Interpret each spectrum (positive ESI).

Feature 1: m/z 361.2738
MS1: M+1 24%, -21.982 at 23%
strong (>30%): 361.273 [precursor]
medium (5-30%): 67.054 [C5H7+] 81.070 [C6H9+] 83.086 [C6H11+] 91.054 [C7H7+] 93.070 [C7H9+] 95.086 [C7H11+] 103.087 105.070 [C8H9+] 107.085 [C8H11+] 119.086 [C9H11+] 121.101 [C9H13+] 129.054 [C6H9O3+] 131.086 [C10H11+] 133.101 [C10H13+] 145.101 [C11H13+] 157.101 [C12H13+] 202.077 203.179 [C15H23+] 269.227 [C20H29+]
weak (<5%): 79.054 [C6H7+] 109.101 [C8H13+] 285.002 292.961 347.858
-> The ion is C23H37O3+. Retention time: 4.2 min. Collision energy 23.

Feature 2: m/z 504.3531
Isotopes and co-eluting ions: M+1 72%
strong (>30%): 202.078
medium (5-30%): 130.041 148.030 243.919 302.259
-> No confident match or formula. Retention time: 3.9 min. Collision energy 23.

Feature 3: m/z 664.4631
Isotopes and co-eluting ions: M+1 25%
strong (>30%): 133.086 [C6H13O3+] 202.078 [C16H10+•] 277.217 [C18H29O2+] 647.437 [C34H63O11+] 664.463 [precursor]
medium (5-30%): 74.070 89.060 [C4H9O2+] 109.113 137.117 177.112 [C8H17O4+] 240.010 321.243 [C20H33O3+] 611.283
-> C34H66NO11+; most likely C34H62O11 as [M+NH4]+. No structure assigned. Likely class: Benzene and substituted derivatives. Retention time: 3.7 min. Collision energy 23.
Candidates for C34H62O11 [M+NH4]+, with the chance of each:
Oxtoxynol-10, CC(C)(C)CC(C)(C)c1ccc(OCCOCCOCCOCCOCCOCCOCCOCCOCCOCCO)cc1 (0.50)
CCCCCC(C)(C)c1ccc(OCCOCCOCCOCCOCCOCCOCCOCCOCCOCCO)cc1 (0.04)
not listed (0.46)

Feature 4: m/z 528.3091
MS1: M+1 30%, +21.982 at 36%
strong (>30%): 387.289 [C25H39O3+]
medium (5-30%): 202.078
weak (<5%): 79.966 89.060 177.113 350.286 355.125 368.777 511.383
-> [M+H]+ of LPE 22:5, C27H46NO7P (rule-based lipid annotation). Retention time: 4.3 min. Collision energy 23.

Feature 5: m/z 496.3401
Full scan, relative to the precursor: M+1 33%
strong (>30%): 184.073 [C5H15NO4P+]
medium (5-30%): 496.339 [precursor]
weak (<5%): 104.107 202.078 478.328
-> [M+H]+ of LPC 16:0, C24H50NO7P (rule-based lipid annotation). Retention time: 4.3 min. Collision energy 23.

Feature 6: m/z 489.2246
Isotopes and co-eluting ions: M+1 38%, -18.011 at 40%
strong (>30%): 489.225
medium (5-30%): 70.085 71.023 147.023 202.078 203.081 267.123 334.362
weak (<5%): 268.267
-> No confident match or formula. Retention time: 4.1 min. Collision energy 23.

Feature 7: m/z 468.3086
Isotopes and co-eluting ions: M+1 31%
strong (>30%): 104.107 [C5H14NO+] 184.073 [C5H15NO4P+] 468.308 [precursor]
medium (5-30%): 64.001 66.963 135.970 144.839 202.078 306.336 343.693 450.297 [C22H45NO6P+]
-> LPC 14:0, C22H46NO7P, [M+H]+; lysophosphatidylcholine by its class-specific fragments. The spectrum gives chain length, not branching or attachment site. Retention time: 3.9 min. Collision energy 23.

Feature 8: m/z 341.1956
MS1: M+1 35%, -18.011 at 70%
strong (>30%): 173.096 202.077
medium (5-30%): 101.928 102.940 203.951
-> Unassigned. Retention time: 3.8 min. Collision energy 23.

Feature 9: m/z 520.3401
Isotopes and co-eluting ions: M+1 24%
strong (>30%): 184.073 [C5H15NO4P+]
medium (5-30%): 104.107 [C5H14NO+] 202.078 520.341 [precursor]
weak (<5%): 70.017 223.779 342.069 433.228
-> [M+H]+ of LPC 18:2, C26H50NO7P (rule-based lipid annotation). Double-bond position and branching are not determined. Retention time: 4.2 min. Collision energy 23.

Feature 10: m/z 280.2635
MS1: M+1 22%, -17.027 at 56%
strong (>30%): 263.237 [C18H31O+] 280.263 [precursor]
medium (5-30%): 87.863 202.078 203.084 245.226 [C18H29+]
-> The ion is C18H34NO+. Retention time: 4.1 min. Collision energy 23.

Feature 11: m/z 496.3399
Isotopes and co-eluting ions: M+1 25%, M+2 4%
strong (>30%): 184.073 [C5H15NO4P+]
medium (5-30%): 496.339 [precursor]
weak (<5%): 104.107 478.329
-> The ion is C24H51NO7P+. Likely class: Glycerophospholipids. Retention time: 4.4 min. Collision energy 23.

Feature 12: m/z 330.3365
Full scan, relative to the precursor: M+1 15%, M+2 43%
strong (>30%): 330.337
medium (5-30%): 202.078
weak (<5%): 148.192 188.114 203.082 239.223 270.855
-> Unassigned. Retention time: 4.1 min. Collision energy 23.

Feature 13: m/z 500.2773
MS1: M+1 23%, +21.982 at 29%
strong (>30%): 202.078 359.258 [C23H35O3+]
medium (5-30%): 77.956 215.934 278.873
-> Lipid: LPE 20:5 (C25H42NO7P, [M+H]+). Retention time: 3.6 min. Collision energy 23.

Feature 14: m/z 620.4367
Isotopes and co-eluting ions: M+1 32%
strong (>30%): 133.086 [C6H13O3+] 149.023 [C8H5O3+] 193.050 [C10H9O4+] 202.078 [C16H10+•] 277.216 [C18H29O2+] 534.110 577.134 603.410 [C32H59O10+] 620.435 [precursor]
medium (5-30%): 89.060 [C4H9O2+] 114.046 [C9H6+•] 133.163 177.112 [C8H17O4+] 207.827 233.189 [C16H25O+] 365.274 370.748 491.285 [C24H43O10+] 501.217
-> C32H62NO10+; most likely C32H58O10 as [M+NH4]+. No structure assigned. Likely class: Benzene and substituted derivatives. Retention time: 3.7 min. Collision energy 23.
Candidates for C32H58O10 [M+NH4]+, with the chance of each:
Igepal CA, CC(C)(C)CC(C)(C)c1ccc(OCCOCCOCCOCCOCCOCCOCCOCCOCCO)cc1 (0.49)
CCCCCCCCc1ccc(OCCOCCOCCOCCOCCOCCOCCOCCOCCO)cc1 (0.13)
not listed (0.38)

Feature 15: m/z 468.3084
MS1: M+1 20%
strong (>30%): 104.107 [C5H14NO+] 184.073 [C5H15NO4P+] 468.308 [precursor]
medium (5-30%): 52.009 85.048 168.856 202.078 213.929 450.299 [C22H45NO6P+]
-> lysophosphatidylcholine; LPC 14:0; C22H46NO7P; [M+H]+. Retention time: 3.7 min. Collision energy 23.

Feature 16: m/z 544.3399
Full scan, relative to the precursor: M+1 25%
strong (>30%): 184.073 [C5H15NO4P+]
medium (5-30%): 202.077 544.340 [precursor]
weak (<5%): 68.056 103.902 110.936 526.328
-> The ion is C28H51NO7P+. Likely class: Glycerophospholipids. Retention time: 3.9 min. Collision energy 23.

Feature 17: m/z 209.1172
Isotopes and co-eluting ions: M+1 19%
strong (>30%): 135.080 [C9H11O+] 209.117 [precursor]
medium (5-30%): 202.078
weak (<5%): 94.080 99.022 123.960 169.112 206.929
-> The ion is C12H17O3+. Retention time: 4.4 min. Collision energy 23.

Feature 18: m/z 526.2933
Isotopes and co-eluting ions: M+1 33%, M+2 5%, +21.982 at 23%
strong (>30%): 202.078 385.274 [C25H37O3+]
medium (5-30%): 313.055 514.358
weak (<5%): 74.047 161.946 366.095
-> LPE 22:6, C27H44NO7P, [M+H]+; lysophosphatidylethanolamine by its class-specific fragments. The chain is known only by its carbons and double bonds. Retention time: 3.9 min. Collision energy 23.

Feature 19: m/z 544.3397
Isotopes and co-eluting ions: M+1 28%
strong (>30%): 184.073 [C5H15NO4P+]
medium (5-30%): 202.078 485.203
weak (<5%): 81.046 104.107 131.148 167.980 207.998 258.248 263.030 268.843 273.046 457.654 528.343 529.377
-> Level 3: LPC 20:4 | C28H50NO7P | [M+H]+. Retention time: 4.4 min. Collision energy 23.

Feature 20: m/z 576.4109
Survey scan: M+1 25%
strong (>30%): 149.023 [C8H5O3+] 193.050 [C10H9O4+]
medium (5-30%): 133.086 [C6H13O3+] 202.077 [C16H10+•] 277.215 533.108 559.383 [C30H55O9+] 576.408 [precursor]
weak (<5%): 243.944 344.943 467.453 496.548 510.076
-> C30H58NO9+; most likely C30H54O9 as [M+NH4]+. No structure assigned. Likely class: Benzene and substituted derivatives. Retention time: 3.7 min. Collision energy 23.
Candidates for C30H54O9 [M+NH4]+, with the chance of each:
Anapoe-X-114, CC(C)(C)CC(C)(C)c1ccc(OCCOCCOCCOCCOCCOCCOCCOCCO)cc1 (0.48)
CCCCCCCCc1ccc(OCCOCCOCCOCCOCCOCCOCCOCCO)cc1 (0.04)
not listed (0.48)

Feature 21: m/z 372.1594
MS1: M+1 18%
strong (>30%): 117.070 [C9H9+] 202.078 [C16H10+•] 228.065 [C13H10NO3+] 372.163 [precursor]
medium (5-30%): 91.054 [C7H7+] 105.070 [C8H9+] 167.075 181.101 [C14H13+] 183.213 356.069
-> Ion formula probably C24H22NO3+. Retention time: 4.3 min. Collision energy 23.

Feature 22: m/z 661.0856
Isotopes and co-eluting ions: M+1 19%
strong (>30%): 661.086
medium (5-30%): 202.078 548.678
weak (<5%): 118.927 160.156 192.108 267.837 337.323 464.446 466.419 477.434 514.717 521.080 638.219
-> No confident match or formula. Retention time: 3.6 min. Collision energy 23.

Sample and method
Organism: Homo sapiens
Instrument: Thermo Orbitrap Exploris 240
Sample metadata: time: 24 hours post infection; material: cultured fibroblast cells; treatment: HCMV infection (TB40/E-GFP); strain: HFF-hTERT fibroblasts; sample source: Primary human fibroblast cells (HFF)
Project: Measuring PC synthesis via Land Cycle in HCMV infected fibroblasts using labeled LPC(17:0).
